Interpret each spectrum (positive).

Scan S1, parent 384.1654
[215.1069, 19] [C14H15O2+ (C4H11NO6 lost)] [229.1224, 16] [C15H17O2+ (C3H9NO6 lost)] [243.1015, 20] [C15H15O3+ (C3H11NO5 lost)] [257.1172, 23] [C16H17O3+ (C2H9NO5 lost)] [261.1126, 15] [C15H17O4+ (C3H9NO4 lost)] [271.0969, 15] [C16H15O4+ (C2H11NO4 lost)] [275.1281, 20] [C16H19O4+ (C2H7NO4 lost)] [285.1123, 29] [C17H17O4+ (CH9NO4 lost)] [285.1486, 16] [303.1230, 54] [C17H19O5+ (CH7NO3 lost)] [313.1071, 18] [C18H17O5+ (H9NO3 lost)] [313.1436, 16] [321.1343, 36] [C17H21O6+ (CH5NO2 lost)] [331.1179, 60] [C18H19O6+ (2 H2O + NH3 lost)] [331.1546, 29] [349.0920, 17] [349.1289, 100] [C18H21O7+ (H2O + NH3 lost)] [349.1656, 25] [366.1189, 16] [366.1558, 19] [C18H24NO7+ (H2O lost)] [367.1410, 83] [384.1678, 30] [C18H26NO8+ (precursor)]
Interpretation: Likely formula C18H22O8 ([M+NH4]+, ion C18H26NO8+). RT 224 s.

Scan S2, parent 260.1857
[85.0286, 35] [C4H5O2+ (C9H21NO2 lost)] [99.0441, 100] [C5H7O2+ (C8H19NO2 lost)] [201.1122, 22] [C10H17O4+ (C3H9N lost)] [207.1017, 3] [225.1124, 2] [260.1862, 46] [C13H26NO4+ (precursor)]
Interpretation: Ion formula C13H26NO4+; adduct and structure open. RT 224 s.

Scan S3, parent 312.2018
[87.0442, 100] [C4H7O2+] [89.0598, 10] [C4H9O2+] [131.0704, 9] [C6H11O3+ (C7H19NO4 lost)] [133.0860, 6] [C6H13O3+ (C7H17NO4 lost)] [157.0862, 3] [175.0967, 25] [263.1493, 5] [C12H23O6+ (CH7NO lost)] [277.1086, 3] [280.1758, 4] [294.0983, 2] [294.1346, 3] [295.1214, 4] [312.2020, 16] [C13H30NO7+ (precursor)]
Interpretation: Likely formula C13H26O7 ([M+NH4]+, ion C13H30NO7+). Likely class: Organooxygen compounds. RT 226 s.
Chance of each structure for C13H26O7 [M+NH4]+: 18% COCCOCCOCCOCCOCCOC(C)=O; 7% 2-methoxy-1,4,7,10,13,16-hexaoxacyclooctadecane, COC1COCCOCCOCCOCCOCCO1; 3% COCCOCCOCCOCCOCCOCC=O; 72% not listed

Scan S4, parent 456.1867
[81.0337, 10] [C5H5O+] [85.0286, 4] [97.0285, 7] [C5H5O2+] [99.0441, 3] [109.0285, 100] [C6H5O2+] [115.0390, 3] [127.0390, 96] [C6H7O3+] [139.0390, 6] [C7H7O3+] [169.0497, 22] [C8H9O4+] [187.0603, 5] [C8H11O5+] [197.0809, 5] [C10H13O4+] [229.0707, 12] [C10H13O6+] [257.1019, 18] [C12H17O6+ (C9H13NO4 lost)] [317.1235, 12] [C14H21O8+ (C7H9NO2 lost)] [403.1385, 2] [421.1557, 3]
Interpretation: Likely formula C21H26O10 ([M+NH4]+, ion C21H30NO10+). RT 221 s.

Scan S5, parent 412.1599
[241.1227, 20] [C16H17O2+ (C3H9NO7 lost)] [257.1180, 20] [C16H17O3+ (C3H9NO6 lost)] [269.1172, 16] [C17H17O3+ (C2H9NO6 lost)] [271.0965, 22] [C16H15O4+ (C3H11NO5 lost)] [285.1122, 31] [C17H17O4+ (C2H9NO5 lost)] [287.1280, 16] [C17H19O4+ (C2H7NO5 lost)] [303.1230, 21] [C17H19O5+ (C2H7NO4 lost)] [313.1072, 35] [C18H17O5+ (CH9NO4 lost)] [313.1438, 30] [331.1178, 53] [C18H19O6+ (CH7NO3 lost)] [331.1546, 33] [341.1015, 19] [C19H17O6+ (H9NO3 lost)] [341.1387, 22] [349.1294, 45] [C18H21O7+ (CH5NO2 lost)] [359.1124, 56] [C19H19O7+ (2 H2O + NH3 lost)] [359.1496, 45] [377.1238, 100] [C19H21O8+ (H2O + NH3 lost)] [377.1615, 46] [394.1501, 22] [C19H24NO8+ (H2O lost)] [395.1309, 78] [395.1759, 17] [412.1603, 25] [C19H26NO9+ (precursor)]
Interpretation: Ion formula C19H26NO9+; adduct and structure open. RT 220 s.

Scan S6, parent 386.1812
[89.0598, 23] [C4H9O2+] [231.1020, 23] [245.1176, 28] [C15H17O3+ (C3H11NO5 lost)] [259.0968, 26] [C15H15O4+ (C3H13NO4 lost)] [259.1331, 28] [C16H19O3+ (C2H9NO5 lost)] [273.1122, 24] [C16H17O4+ (C2H11NO4 lost)] [277.1071, 26] [C15H17O5+ (C3H11NO3 lost)] [283.1749, 26] [287.0919, 30] [C16H15O5+ (C2H13NO3 lost)] [287.1278, 52] [C17H19O4+ (CH9NO4 lost)] [291.1228, 26] [C16H19O5+ (C2H9NO3 lost)] [305.1021, 60] [C16H17O6+ (C2H11NO2 lost)] [305.1386, 62] [C17H21O5+ (CH7NO3 lost)] [315.1231, 44] [C18H19O5+ (H9NO3 lost)] [323.1125, 53] [C16H19O7+ (C2H9NO lost)] [323.1495, 32] [C17H23O6+ (CH5NO2 lost)] [333.0964, 51] [333.1335, 92] [C18H21O6+ (2 H2O + NH3 lost)] [351.1071, 89] [351.1446, 100] [C18H23O7+ (H2O + NH3 lost)] [369.1183, 55] [369.1558, 47]
Interpretation: Likely formula C18H24O8 ([M+NH4]+, ion C18H28NO8+). RT 225 s.

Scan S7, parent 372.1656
[89.0598, 50] [C4H9O2+] [133.0860, 39] [C6H13O3+] [203.1066, 19] [C13H15O2+ (C4H11NO6 lost)] [231.1015, 24] [C14H15O3+ (C3H11NO5 lost)] [245.1174, 27] [C15H17O3+ (C2H9NO5 lost)] [259.0969, 19] [C15H15O4+ (C2H11NO4 lost)] [273.1122, 38] [C16H17O4+ (CH9NO4 lost)] [277.1075, 20] [C15H17O5+ (C2H9NO3 lost)] [291.0867, 18] [C15H15O6+ (C2H11NO2 lost)] [291.1227, 51] [C16H19O5+ (CH7NO3 lost)] [301.1071, 25] [C17H17O5+ (H9NO3 lost)] [301.1436, 18] [309.0971, 22] [C15H17O7+ (C2H9NO lost)] [309.1334, 35] [C16H21O6+ (CH5NO2 lost)] [319.1176, 69] [C17H19O6+ (2 H2O + NH3 lost)] [319.1544, 28] [327.2013, 19] [337.0917, 29] [337.1284, 100] [C17H21O7+ (H2O + NH3 lost)] [337.1649, 24] [355.1015, 17] [355.1392, 53] [C17H23O8+ (NH3 lost)]
Interpretation: Likely formula C17H22O8 ([M+NH4]+, ion C17H26NO8+). RT 224 s.

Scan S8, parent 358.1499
[89.0598, 75] [C4H9O2+] [103.0754, 100] [C5H11O2+] [133.0860, 52] [C6H13O3+] [147.1016, 40] [C7H15O3+] [177.1126, 13] [C8H17O4+ (C8H7NO4 lost)] [189.0911, 9] [C12H13O2+ (C4H11NO6 lost)] [217.0866, 10] [C13H13O3+ (C3H11NO5 lost)] [231.1018, 15] [C14H15O3+ (C2H9NO5 lost)] [235.0968, 10] [C13H15O4+ (C3H9NO4 lost)] [249.1122, 11] [C14H17O4+ (C2H7NO4 lost)] [259.0976, 15] [C15H15O4+ (CH9NO4 lost)] [259.1337, 11] [263.0925, 10] [C14H15O5+ (C2H9NO3 lost)] [277.1084, 27] [277.1442, 11] [295.1178, 22] [C15H19O6+ (CH5NO2 lost)] [305.1033, 26] [305.1397, 19] [323.1143, 49] [323.1504, 21] [341.1251, 29] [341.2188, 33]
Interpretation: Likely formula C16H20O8 ([M+NH4]+, ion C16H24NO8+). RT 226 s.

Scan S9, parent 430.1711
[215.1070, 18] [C14H15O2+] [243.1022, 22] [257.1172, 19] [C16H17O3+ (C3H11NO7 lost)] [271.0967, 20] [C16H15O4+ (C3H13NO6 lost)] [285.1122, 26] [C17H17O4+ (C2H11NO6 lost)] [287.1275, 18] [C17H19O4+ (C2H9NO6 lost)] [289.1072, 27] [C16H17O5+ (C3H11NO5 lost)] [303.1229, 30] [C17H19O5+ (C2H9NO5 lost)] [313.1071, 23] [C18H17O5+ (CH11NO5 lost)] [317.1022, 23] [C17H17O6+ (C2H11NO4 lost)] [321.1331, 18] [C17H21O6+ (C2H7NO4 lost)] [331.1176, 53] [C18H19O6+ (CH9NO4 lost)] [331.1544, 20] [335.1129, 26] [C17H19O7+ (C2H9NO3 lost)] [349.1285, 70] [C18H21O7+ (CH7NO3 lost)] [359.1126, 39] [C19H19O7+ (H9NO3 lost)] [359.1501, 23] [367.1392, 32] [C18H23O8+ (CH5NO2 lost)] [377.1229, 79] [C19H21O8+ (2 H2O + NH3 lost)] [377.1615, 30] [395.1340, 100] [C19H23O9+ (H2O + NH3 lost)] [413.1457, 34] [C19H25O10+ (NH3 lost)]
Interpretation: Likely formula C19H24O10 ([M+NH4]+, ion C19H28NO10+). RT 222 s.

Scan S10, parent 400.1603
[99.0805, 39] [C6H11O+] [227.1070, 20] [C15H15O2+ (C3H11NO7 lost)] [231.1019, 21] [C14H15O3+ (C4H11NO6 lost)] [243.1221, 47] [C12H19O5+ (C6H7NO4 lost)] [245.1175, 23] [C15H17O3+ (C3H9NO6 lost)] [259.0968, 22] [C15H15O4+ (C3H11NO5 lost)] [261.1338, 34] [C12H21O6+ (C6H5NO3 lost)] [273.1122, 33] [C16H17O4+ (C2H9NO5 lost)] [291.1228, 26] [C16H19O5+ (C2H7NO4 lost)] [301.1072, 41] [C17H17O5+ (CH9NO4 lost)] [301.1436, 36] [305.1025, 24] [C16H17O6+ (C2H9NO3 lost)] [319.1178, 69] [C17H19O6+ (CH7NO3 lost)] [319.1544, 24] [329.1019, 23] [C18H17O6+ (H9NO3 lost)] [329.1386, 26] [337.1286, 45] [C17H21O7+ (CH5NO2 lost)] [347.1124, 66] [C18H19O7+ (2 H2O + NH3 lost)] [347.1498, 48] [365.1232, 100] [C18H21O8+ (H2O + NH3 lost)] [365.1609, 50] [383.1342, 57] [C18H23O9+ (NH3 lost)]
Interpretation: Likely formula C18H22O9 ([M+NH4]+, ion C18H26NO9+). RT 222 s.

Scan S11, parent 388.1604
[89.0598, 19] [C4H9O2+] [201.0910, 17] [C13H13O2+ (C4H13NO7 lost)] [219.1018, 18] [C13H15O3+ (C4H11NO6 lost)] [243.1020, 20] [C15H15O3+ (C2H11NO6 lost)] [247.0966, 25] [C14H15O4+ (C3H11NO5 lost)] [261.1122, 31] [C15H17O4+ (C2H9NO5 lost)] [275.0916, 23] [C15H15O5+ (C2H11NO4 lost)] [279.1227, 17] [C15H19O5+ (C2H7NO4 lost)] [289.1072, 47] [C16H17O5+ (CH9NO4 lost)] [289.1430, 20] [293.1022, 25] [C15H17O6+ (C2H9NO3 lost)] [307.1176, 64] [C16H19O6+ (CH7NO3 lost)] [307.1539, 18] [311.1123, 16] [C15H19O7+ (C2H7NO2 lost)] [317.1019, 29] [C17H17O6+ (H9NO3 lost)] [317.1386, 25] [325.1283, 40] [C16H21O7+ (CH5NO2 lost)] [335.1123, 75] [C17H19O7+ (2 H2O + NH3 lost)] [335.1495, 33] [353.1231, 100] [C17H21O8+ (H2O + NH3 lost)] [353.1605, 26] [371.1330, 42] [C17H23O9+ (NH3 lost)]
Interpretation: Likely formula C17H22O9 ([M+NH4]+, ion C17H26NO9+). RT 223 s.

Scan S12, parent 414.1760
[81.0337, 61] [C5H5O+] [97.0285, 26] [C5H5O2+] [109.0285, 71] [C6H5O2+] [127.0391, 67] [C6H7O3+] [187.0603, 50] [C8H11O5+] [215.0915, 39] [C10H15O5+ (C9H13NO4 lost)] [257.1012, 78] [C12H17O6+ (C7H11NO3 lost)] [269.1175, 24] [C17H17O3+ (C2H11NO6 lost)] [273.1124, 26] [C16H17O4+ (C3H11NO5 lost)] [287.1279, 34] [C17H19O4+ (C2H9NO5 lost)] [301.1071, 22] [C17H17O5+ (C2H11NO4 lost)] [315.1230, 52] [C18H19O5+ (CH9NO4 lost)] [333.0966, 31] [C17H17O7+ (C2H11NO2 lost)] [333.1336, 60] [C18H21O6+ (CH7NO3 lost)] [343.1177, 34] [C19H19O6+ (H9NO3 lost)] [351.1075, 24] [C17H19O8+ (C2H9NO lost)] [351.1446, 31] [C18H23O7+ (CH5NO2 lost)] [361.1287, 78] [C19H21O7+ (2 H2O + NH3 lost)] [361.1653, 22] [379.1010, 39] [379.1396, 100] [C19H23O8+ (H2O + NH3 lost)] [397.1508, 51] [C19H25O9+ (NH3 lost)]
Interpretation: Likely formula C19H24O9 ([M+NH4]+, ion C19H28NO9+). RT 225 s.

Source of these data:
Source given for the study: Ocean Environmental Samples
Acquired on: Q Exactive
Study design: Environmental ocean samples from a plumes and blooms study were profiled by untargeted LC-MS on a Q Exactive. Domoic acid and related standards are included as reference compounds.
This injection: method: Q Exactive LC-MS
Data set: 220420 PlumesBlooms EnvMetabOrbi
